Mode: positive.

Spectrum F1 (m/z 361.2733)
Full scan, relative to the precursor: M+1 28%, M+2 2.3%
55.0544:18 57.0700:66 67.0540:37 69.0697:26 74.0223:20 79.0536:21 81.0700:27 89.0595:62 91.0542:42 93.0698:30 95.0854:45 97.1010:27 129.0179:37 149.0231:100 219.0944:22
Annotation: Composition C23H37O3+; not identified further. (p = 0.99). Retention 6.7 min.
Annotated peaks: 149.0231: C8H5O3+ | 97.1010: C7H13+ | 95.0854: C7H11+ | 93.0698: C7H9+ | 91.0542: C7H7+ | 81.0700: C6H9+ | 79.0536: C6H7+ | 69.0697: C5H9+ | 67.0540: C5H7+ | 57.0700: C4H9+ | 55.0544: C4H7+

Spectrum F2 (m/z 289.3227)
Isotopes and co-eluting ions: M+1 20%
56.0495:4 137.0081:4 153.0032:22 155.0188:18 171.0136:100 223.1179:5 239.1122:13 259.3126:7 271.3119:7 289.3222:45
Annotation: Not annotated. Retention 6.7 min.

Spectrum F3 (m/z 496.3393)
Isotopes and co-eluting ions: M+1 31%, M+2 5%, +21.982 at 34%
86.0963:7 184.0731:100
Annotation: Composition C24H51NO7P+; not identified further. Class: Glycerophospholipids. (p = 1.00). Retention 6.8 min.
Annotated peaks: 184.0731: C5H15NO4P+ | 86.0963: C5H12N+

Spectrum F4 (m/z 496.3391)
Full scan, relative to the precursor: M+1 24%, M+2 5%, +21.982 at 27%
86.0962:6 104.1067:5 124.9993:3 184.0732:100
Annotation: Level 3: LPC 16:0 | C24H50NO7P | [M+H]+. The spectrum gives chain length, not branching or attachment site. Retention 6.9 min.
Annotated peaks: 184.0732: C5H15NO4P+ | 104.1067: C5H14NO+ | 86.0962: C5H12N+

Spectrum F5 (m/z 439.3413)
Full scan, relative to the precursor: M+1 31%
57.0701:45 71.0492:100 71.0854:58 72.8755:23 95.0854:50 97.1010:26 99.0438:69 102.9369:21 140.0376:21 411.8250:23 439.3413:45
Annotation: Composition C26H47O5+; not identified further. (p = 0.97). Retention 6.9 min.
Annotated peaks: 439.3413: C26H47O5+ (precursor) | 99.0438: C5H7O2+ | 97.1010: C7H13+ | 95.0854: C7H11+ | 71.0854: C5H11+ | 71.0492: C4H7O+ | 57.0701: C4H9+

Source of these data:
Sample origin: Homo sapiens
Acquired on: Thermo Q Exactive Orbitrap
Preparation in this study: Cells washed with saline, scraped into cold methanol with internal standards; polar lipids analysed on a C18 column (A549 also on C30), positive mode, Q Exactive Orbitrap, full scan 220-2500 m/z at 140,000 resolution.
Run details: time: 24 hours; genotype: wild type; treatment: 13C3 serine tracer; method: reversed phase C18, positive mode; material: lung cancer cells; strain: A549
Project: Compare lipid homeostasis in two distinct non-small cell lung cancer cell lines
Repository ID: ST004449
